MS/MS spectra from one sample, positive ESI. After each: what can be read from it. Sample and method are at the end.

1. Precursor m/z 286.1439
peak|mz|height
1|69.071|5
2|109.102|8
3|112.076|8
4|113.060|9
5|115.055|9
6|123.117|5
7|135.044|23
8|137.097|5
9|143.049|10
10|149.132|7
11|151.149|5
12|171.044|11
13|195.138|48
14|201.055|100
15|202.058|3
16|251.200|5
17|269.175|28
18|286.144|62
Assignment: The ion is C17H20NO3+. Likely class: Benzodioxoles. RT = 58 s.
Peak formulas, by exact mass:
286.144: C17H20NO3+ (precursor)
201.055: C12H9O3+ loss of C5H11N
171.044: C11H7O2+
149.132: C11H17+
143.049: C10H7O+
137.097: C9H13O+
135.044: C8H7O2+
123.117: C9H15+
115.055: C9H7+
113.060: C6H9O2+
112.076: C6H10NO+
109.102: C8H13+
69.071: C5H9+

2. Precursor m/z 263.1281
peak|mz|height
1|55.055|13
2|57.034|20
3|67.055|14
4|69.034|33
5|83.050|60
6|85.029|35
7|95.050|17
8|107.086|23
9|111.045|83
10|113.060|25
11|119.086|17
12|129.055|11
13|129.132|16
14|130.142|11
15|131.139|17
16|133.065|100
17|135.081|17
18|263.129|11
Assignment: The ion is C15H19O4+. RT = 63 s.
Peak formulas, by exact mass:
263.129: C15H19O4+ (precursor)
135.081: C9H11O+
133.065: C9H9O+
129.055: C6H9O3+
119.086: C9H11+
113.060: C6H9O2+
111.045: C6H7O2+
107.086: C8H11+
95.050: C6H7O+
85.029: C4H5O2+
83.050: C5H7O+
69.034: C4H5O+
67.055: C5H7+
57.034: C3H5O+
55.055: C4H7+

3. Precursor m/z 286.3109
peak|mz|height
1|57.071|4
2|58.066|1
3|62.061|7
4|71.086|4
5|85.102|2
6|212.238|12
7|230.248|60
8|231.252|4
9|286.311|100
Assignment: The ion is C18H40NO+. RT = 65 s.
Peak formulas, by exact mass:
286.311: C18H40NO+ (precursor)
230.248: C14H32NO+ loss of C4H8
212.238: C14H30N+ loss of C4H10O
71.086: C5H11+
62.061: C2H8NO+
57.071: C4H9+

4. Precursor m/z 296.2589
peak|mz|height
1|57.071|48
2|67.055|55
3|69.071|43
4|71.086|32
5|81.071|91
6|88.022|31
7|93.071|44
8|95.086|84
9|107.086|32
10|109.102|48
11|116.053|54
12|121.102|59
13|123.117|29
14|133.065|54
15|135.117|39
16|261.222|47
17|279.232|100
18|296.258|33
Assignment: The ion is C18H34NO2+. RT = 65 s.
Peak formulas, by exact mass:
296.258: C18H34NO2+ (precursor)
279.232: C18H31O2+ loss of NH3
261.222: C18H29O+ loss of H2O + NH3
135.117: C10H15+
133.065: C9H9O+
123.117: C9H15+
121.102: C9H13+
109.102: C8H13+
107.086: C8H11+
95.086: C7H11+
93.071: C7H9+
81.071: C6H9+
71.086: C5H11+
69.071: C5H9+
67.055: C5H7+
57.071: C4H9+

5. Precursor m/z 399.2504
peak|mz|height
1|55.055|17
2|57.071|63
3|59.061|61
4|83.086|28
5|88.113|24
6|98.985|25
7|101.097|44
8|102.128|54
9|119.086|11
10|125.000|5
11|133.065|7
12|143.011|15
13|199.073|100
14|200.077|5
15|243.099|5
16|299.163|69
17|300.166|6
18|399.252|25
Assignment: C18H39O7P, seen as [M+H]+; assigned to Tri(butoxyethyl)phosphate, CCCCOCCOP(=O)(OCCOCCCC)OCCOCCCC. Likely class: Organic phosphoric acids and derivatives. RT = 75 s.
Ranked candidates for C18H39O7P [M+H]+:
Tri(butoxyethyl)phosphate, CCCCOCCOP(=O)(OCCOCCCC)OCCOCCCC (93%)
something else (7%)
Peak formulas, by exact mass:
399.252: C18H40O7P+ (precursor)
299.163: C12H28O6P+ (piece *OP(=O)(OCCOCCCC)OCCOCCCC)
199.073: C6H16O5P+
143.011: C2H8O5P+
133.065: C9H9O+
125.000: C2H6O4P+
119.086: C9H11+
101.097: C6H13O+ (piece *CCOCCCC)
98.985: H4O4P+
83.086: C6H11+
57.071: C4H9+ (piece *CCCC)
55.055: C4H7+

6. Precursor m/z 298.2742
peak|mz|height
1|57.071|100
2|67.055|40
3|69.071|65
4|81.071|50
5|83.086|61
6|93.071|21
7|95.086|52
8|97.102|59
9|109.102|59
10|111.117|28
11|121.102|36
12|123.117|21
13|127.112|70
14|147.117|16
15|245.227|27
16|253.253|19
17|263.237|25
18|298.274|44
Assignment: The ion is C18H36NO2+. RT = 78 s.
Peak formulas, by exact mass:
298.274: C18H36NO2+ (precursor)
245.227: C18H29+ loss of 2 H2O + NH3
147.117: C11H15+
127.112: C8H15O+
123.117: C9H15+
121.102: C9H13+
111.117: C8H15+
109.102: C8H13+
97.102: C7H13+
95.086: C7H11+
93.071: C7H9+
83.086: C6H11+
81.071: C6H9+
69.071: C5H9+
67.055: C5H7+
57.071: C4H9+

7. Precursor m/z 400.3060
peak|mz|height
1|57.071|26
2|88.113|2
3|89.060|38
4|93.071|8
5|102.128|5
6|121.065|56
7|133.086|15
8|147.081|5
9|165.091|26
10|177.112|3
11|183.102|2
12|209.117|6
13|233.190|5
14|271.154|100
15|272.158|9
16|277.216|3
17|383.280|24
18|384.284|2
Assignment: The ion is C22H42NO5+. Likely class: Benzene and substituted derivatives. RT = 80 s.
Peak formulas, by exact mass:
383.280: C22H39O5+ loss of NH3
271.154: C14H23O5+
209.117: C12H17O3+
165.091: C10H13O2+
147.081: C10H11O+
121.065: C8H9O+
93.071: C7H9+
57.071: C4H9+

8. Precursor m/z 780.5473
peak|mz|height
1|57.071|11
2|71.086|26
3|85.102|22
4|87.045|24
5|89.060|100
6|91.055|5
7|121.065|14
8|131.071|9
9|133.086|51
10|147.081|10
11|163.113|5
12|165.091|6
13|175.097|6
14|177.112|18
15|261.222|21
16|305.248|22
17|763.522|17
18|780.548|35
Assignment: Likely formula C40H74O13 ([M+NH4]+, ion C40H78NO13+). RT = 86 s.
Ranked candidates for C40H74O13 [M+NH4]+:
CCCCCCCCCCc1ccc(OCCOCCOCCOCCOCCOCCOCCOCCOCCOCCOCCOCCO)cc1 (in silico) (13%)
something else (87%)
Peak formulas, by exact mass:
780.548: C40H78NO13+ (precursor)
763.522: C40H75O13+ loss of NH3
305.248: C20H33O2+
261.222: C18H29O+
177.112: C8H17O4+
175.097: C8H15O4+
165.091: C10H13O2+
163.113: C11H15O+
147.081: C10H11O+
133.086: C6H13O3+
131.071: C6H11O3+
121.065: C8H9O+
91.055: C7H7+
89.060: C4H9O2+
87.045: C4H7O2+
85.102: C6H13+
71.086: C5H11+
57.071: C4H9+

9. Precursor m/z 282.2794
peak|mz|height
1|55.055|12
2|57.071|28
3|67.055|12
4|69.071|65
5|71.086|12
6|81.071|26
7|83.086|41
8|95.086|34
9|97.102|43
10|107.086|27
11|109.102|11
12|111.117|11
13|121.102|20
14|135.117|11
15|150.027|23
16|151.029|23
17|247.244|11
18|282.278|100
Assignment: [M+H]+ of C18H35NO. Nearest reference: FA 18:1 amide; the fit is partial. Double-bond position and branching are not determined. Compound class: fatty acid amide. RT = 92 s.
Peak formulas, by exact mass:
282.278: C18H36NO+ (precursor)
247.244: C18H31+ loss of H2O + NH3
135.117: C10H15+
121.102: C9H13+
111.117: C8H15+
109.102: C8H13+
107.086: C8H11+
97.102: C7H13+
95.086: C7H11+
83.086: C6H11+
81.071: C6H9+
71.086: C5H11+
69.071: C5H9+
67.055: C5H7+
57.071: C4H9+
55.055: C4H7+

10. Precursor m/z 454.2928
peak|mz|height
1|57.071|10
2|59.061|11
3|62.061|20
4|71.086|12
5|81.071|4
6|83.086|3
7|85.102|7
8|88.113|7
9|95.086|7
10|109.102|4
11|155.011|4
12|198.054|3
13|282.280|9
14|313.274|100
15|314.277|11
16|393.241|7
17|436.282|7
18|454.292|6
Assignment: lysophosphatidylethanolamine; LPE 16:0; C21H44NO7P; [M+H]+. Branching and the place of the chain on the backbone are not determined. RT = 107 s.
Peak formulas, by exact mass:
454.292: C21H45NO7P+ (precursor)
393.241: C19H38O6P+ loss of C2H7NO
313.274: C19H37O3+
282.280: C18H36NO+
155.011: C3H8O5P+
95.086: C7H11+
88.113: C5H14N+
85.102: C6H13+
81.071: C6H9+
71.086: C5H11+
62.061: C2H8NO+
57.071: C4H9+

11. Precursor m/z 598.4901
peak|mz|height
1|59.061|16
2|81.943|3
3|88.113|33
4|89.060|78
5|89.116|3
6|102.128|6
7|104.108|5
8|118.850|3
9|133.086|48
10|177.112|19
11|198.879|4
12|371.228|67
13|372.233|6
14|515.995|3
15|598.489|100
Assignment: The ion is C31H68NO9+. RT = 114 s.
Peak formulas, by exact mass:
598.489: C31H68NO9+ (precursor)
371.228: C16H35O9+

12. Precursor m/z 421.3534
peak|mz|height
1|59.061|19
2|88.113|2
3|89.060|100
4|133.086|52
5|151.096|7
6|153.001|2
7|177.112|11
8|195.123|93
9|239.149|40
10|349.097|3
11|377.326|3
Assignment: Likely formula C23H48O6 ([M+H]+, ion C23H49O6+). Likely class: Organooxygen compounds. RT = 121 s.
Ranked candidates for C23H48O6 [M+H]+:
2-[2-[2-[2-(2-tridecoxyethoxy)ethoxy]ethoxy]ethoxy]ethanol, CCCCCCCCCCCCCOCCOCCOCCOCCOCCO (16%)
CCCCCCCCCCCC(C)OCCOCCOCCOCCOCCO (in silico) (8%)
something else (76%)
Peak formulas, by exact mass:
239.149: C10H23O6+
195.123: C8H19O5+
151.096: C6H15O4+

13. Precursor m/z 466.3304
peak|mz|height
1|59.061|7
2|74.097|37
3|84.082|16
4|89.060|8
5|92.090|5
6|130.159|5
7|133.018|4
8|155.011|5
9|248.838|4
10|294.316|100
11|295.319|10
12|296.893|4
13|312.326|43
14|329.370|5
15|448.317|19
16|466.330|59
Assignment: Likely formula C23H48NO6P ([M+H]+, ion C23H49NO6P+). Likely class: Glycerophospholipids. RT = 173 s.
Ranked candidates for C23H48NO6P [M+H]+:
CCCCCCCCC=CCCCCCCCCNCCOP(=O)(O)OCC(O)CO (in silico) (15%)
something else (85%)
Peak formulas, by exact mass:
466.330: C23H49NO6P+ (precursor)
294.316: C20H40N+
155.011: C3H8O5P+
130.159: C8H20N+
84.082: C5H10N+
74.097: C4H12N+

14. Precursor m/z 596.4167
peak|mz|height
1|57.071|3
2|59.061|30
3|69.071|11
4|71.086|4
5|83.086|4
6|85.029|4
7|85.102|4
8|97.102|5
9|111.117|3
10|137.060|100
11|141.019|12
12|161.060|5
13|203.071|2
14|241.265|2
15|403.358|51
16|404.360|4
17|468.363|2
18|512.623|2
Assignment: Likely formula C33H54O8 ([M+NH4]+, ion C33H58NO8+). RT = 217 s.
Peak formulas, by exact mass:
403.358: C27H47O2+
161.060: C10H9O2+
141.019: C6H5O4+
137.060: C8H9O2+
97.102: C7H13+
83.086: C6H11+
71.086: C5H11+
69.071: C5H9+

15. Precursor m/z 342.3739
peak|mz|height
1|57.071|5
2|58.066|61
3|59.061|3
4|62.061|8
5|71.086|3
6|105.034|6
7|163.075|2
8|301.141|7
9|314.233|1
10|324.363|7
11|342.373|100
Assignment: The ion is C22H48NO+. Likely class: Organonitrogen compounds. RT = 223 s.
Peak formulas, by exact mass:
342.373: C22H48NO+ (precursor)
324.363: C22H46N+ loss of H2O
71.086: C5H11+
62.061: C2H8NO+
58.066: C3H8N+
57.071: C4H9+

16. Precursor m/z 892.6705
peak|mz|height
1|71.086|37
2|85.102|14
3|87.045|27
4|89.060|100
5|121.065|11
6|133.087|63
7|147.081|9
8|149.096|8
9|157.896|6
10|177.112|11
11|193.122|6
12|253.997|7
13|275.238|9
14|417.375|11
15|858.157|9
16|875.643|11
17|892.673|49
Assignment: Likely formula C48H90O13 ([M+NH4]+, ion C48H94NO13+). RT = 235 s.
Peak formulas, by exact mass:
892.673: C48H94NO13+ (precursor)
417.375: C28H49O2+
275.238: C19H31O+
149.096: C10H13O+
147.081: C10H11O+
121.065: C8H9O+
87.045: C4H7O2+
85.102: C6H13+
71.086: C5H11+

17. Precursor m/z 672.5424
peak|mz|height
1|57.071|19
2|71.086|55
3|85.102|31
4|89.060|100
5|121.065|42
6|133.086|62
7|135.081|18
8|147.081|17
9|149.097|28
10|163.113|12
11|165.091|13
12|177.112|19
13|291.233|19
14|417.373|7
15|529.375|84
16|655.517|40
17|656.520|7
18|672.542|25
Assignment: The ion is C38H74NO8+. RT = 258 s.
Peak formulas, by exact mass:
672.542: C38H74NO8+ (precursor)
655.517: C38H71O8+ loss of NH3
529.375: C29H53O8+
291.233: C19H31O2+
165.091: C10H13O2+
163.113: C11H15O+
149.097: C10H13O+
147.081: C10H11O+
135.081: C9H11O+
121.065: C8H9O+
85.102: C6H13+
71.086: C5H11+
57.071: C4H9+

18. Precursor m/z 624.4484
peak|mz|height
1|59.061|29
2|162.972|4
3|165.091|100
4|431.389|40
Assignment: Likely formula C35H58O8 ([M+NH4]+, ion C35H62NO8+). Likely class: Prenol lipids. RT = 264 s.
Ranked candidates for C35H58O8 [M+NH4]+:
Cc1c(C)c2c(c(C)c1OC1OC(C(=O)O)C(O)C(O)C1O)CCC(C)(CCCC(C)CCCC(C)CCCC(C)C)O2 (in silico) (13%)
something else (87%)
Peak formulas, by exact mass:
165.091: C10H13O2+

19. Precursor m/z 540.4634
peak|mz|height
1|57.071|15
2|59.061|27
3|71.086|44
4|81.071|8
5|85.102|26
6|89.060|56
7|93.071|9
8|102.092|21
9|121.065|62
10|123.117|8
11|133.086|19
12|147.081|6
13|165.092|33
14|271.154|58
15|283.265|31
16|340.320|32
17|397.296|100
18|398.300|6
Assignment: The ion is C32H62NO5+. RT = 280 s.
Peak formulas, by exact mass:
397.296: C23H41O5+
283.265: C18H35O2+
165.092: C10H13O2+
147.081: C10H11O+
123.117: C9H15+
121.065: C8H9O+
93.071: C7H9+
85.102: C6H13+
81.071: C6H9+
71.086: C5H11+
57.071: C4H9+

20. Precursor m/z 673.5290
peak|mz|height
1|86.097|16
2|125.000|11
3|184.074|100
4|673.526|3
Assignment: [M+H]+ of SM 32:2;O2, C37H73N2O6P (rule-based lipid annotation). Only the total of carbons and double bonds is known. RT = 286 s.
Peak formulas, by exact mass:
673.526: C37H74N2O6P+ (precursor)
184.074: C5H15NO4P+
125.000: C2H6O4P+
86.097: C5H12N+

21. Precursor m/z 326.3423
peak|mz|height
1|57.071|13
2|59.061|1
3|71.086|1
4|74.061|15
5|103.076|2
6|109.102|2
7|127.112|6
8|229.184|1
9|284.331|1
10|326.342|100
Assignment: Likely formula C21H43NO ([M+H]+, ion C21H44NO+). RT = 301 s.
Ranked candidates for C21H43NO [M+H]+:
N-methyl-N-octadecylacetamide, CCCCCCCCCCCCCCCCCCN(C)C(C)=O (48%)
something else (52%)
Peak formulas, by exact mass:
326.342: C21H44NO+ (precursor)
127.112: C8H15O+
109.102: C8H13+
74.061: C3H8NO+
71.086: C5H11+
57.071: C4H9+

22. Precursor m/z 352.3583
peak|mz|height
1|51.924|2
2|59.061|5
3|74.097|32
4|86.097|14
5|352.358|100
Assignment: The ion is C23H46NO+. RT = 336 s.
Peak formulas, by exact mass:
352.358: C23H46NO+ (precursor)
86.097: C5H12N+
74.097: C4H12N+

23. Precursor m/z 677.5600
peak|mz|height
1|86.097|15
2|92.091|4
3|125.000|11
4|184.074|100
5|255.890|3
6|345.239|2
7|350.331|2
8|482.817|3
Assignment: SM 32:0;O2, C37H77N2O6P, [M+H]+; sphingomyelin by its class-specific fragments. Only the total of carbons and double bonds is known. RT = 384 s.
Peak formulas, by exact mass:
184.074: C5H15NO4P+
125.000: C2H6O4P+
86.097: C5H12N+

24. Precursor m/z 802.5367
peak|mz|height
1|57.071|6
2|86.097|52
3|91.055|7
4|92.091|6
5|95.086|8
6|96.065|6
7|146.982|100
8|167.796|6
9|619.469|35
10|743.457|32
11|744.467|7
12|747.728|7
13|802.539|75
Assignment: [M+Na]+ of PC 36:5, C44H78NO8P. This ion alone may not settle the call. RT = 396 s.
Peak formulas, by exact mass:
802.539: C44H78NNaO8P+ (precursor)
146.982: C2H5NaO4P+
95.086: C7H11+
91.055: C7H7+
86.097: C5H12N+
57.071: C4H9+

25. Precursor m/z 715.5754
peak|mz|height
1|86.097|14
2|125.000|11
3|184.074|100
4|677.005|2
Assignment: Fragments are those of a sphingomyelin. Mass fits SM 35:2;O2, C40H79N2O6P, as [M+H]+. Only the total of carbons and double bonds is known. RT = 407 s.
Peak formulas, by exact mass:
184.074: C5H15NO4P+
125.000: C2H6O4P+
86.097: C5H12N+

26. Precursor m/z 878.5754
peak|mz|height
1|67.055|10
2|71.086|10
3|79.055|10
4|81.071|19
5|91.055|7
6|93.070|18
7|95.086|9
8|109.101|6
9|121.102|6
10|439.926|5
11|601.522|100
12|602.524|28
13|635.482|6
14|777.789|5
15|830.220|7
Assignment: phosphatidylinositol; PI 36:3; C45H81O13P; [M+NH4]+. Sum composition; the individual chains are not resolved. RT = 411 s.
Peak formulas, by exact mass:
635.482: C38H68O5P+
601.522: C39H69O4+
121.102: C9H13+
109.101: C8H13+
95.086: C7H11+
93.070: C7H9+
91.055: C7H7+
81.071: C6H9+
79.055: C6H7+
71.086: C5H11+
67.055: C5H7+

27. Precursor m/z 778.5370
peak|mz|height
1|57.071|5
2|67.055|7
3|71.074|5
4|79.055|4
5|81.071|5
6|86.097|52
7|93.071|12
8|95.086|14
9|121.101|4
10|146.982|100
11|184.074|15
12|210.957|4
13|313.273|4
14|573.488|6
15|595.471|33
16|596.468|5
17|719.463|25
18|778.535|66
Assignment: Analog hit: PC 34:1 | [M+Na]+ | delta -4.0313 | -H4. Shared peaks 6, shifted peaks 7. Likely C42H78NO8P, observed as [M+Na]+. Likely change: four fewer hydrogens (two more double bonds or rings). The link is tentative. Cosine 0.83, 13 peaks. RT = 424 s.
Peak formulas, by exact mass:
778.535: C42H78NNaO8P+ (precursor)
573.488: C35H66NaO4+
146.982: C2H5NaO4P+
121.101: C9H13+
95.086: C7H11+
93.071: C7H9+
86.097: C5H12N+
81.071: C6H9+
79.055: C6H7+
67.055: C5H7+

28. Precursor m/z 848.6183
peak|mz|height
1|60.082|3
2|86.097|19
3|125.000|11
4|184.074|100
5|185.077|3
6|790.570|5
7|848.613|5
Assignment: The ion is C49H87NO8P+. Likely class: Glycerophospholipids. RT = 438 s.
Peak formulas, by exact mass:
848.613: C49H87NO8P+ (precursor)
184.074: C5H15NO4P+
125.000: C2H6O4P+
86.097: C5H12N+

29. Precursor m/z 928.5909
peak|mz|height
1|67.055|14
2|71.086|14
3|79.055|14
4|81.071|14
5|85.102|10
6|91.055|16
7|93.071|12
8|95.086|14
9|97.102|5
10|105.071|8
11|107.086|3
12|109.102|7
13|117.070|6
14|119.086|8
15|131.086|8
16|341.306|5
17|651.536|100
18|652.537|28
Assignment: Level 3: PI 40:6 | C49H83O13P | [M+NH4]+. Only the total of carbons and double bonds is known. RT = 441 s.
Peak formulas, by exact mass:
341.306: C21H41O3+
131.086: C10H11+
119.086: C9H11+
117.070: C9H9+
109.102: C8H13+
105.071: C8H9+
97.102: C7H13+
95.086: C7H11+
93.071: C7H9+
91.055: C7H7+
85.102: C6H13+
81.071: C6H9+
79.055: C6H7+
71.086: C5H11+
67.055: C5H7+

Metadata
Source: Homo sapiens
Extract: chloroform/methanol (2:1)
Material: plasma
Method: positive mode (ESI+)
Title: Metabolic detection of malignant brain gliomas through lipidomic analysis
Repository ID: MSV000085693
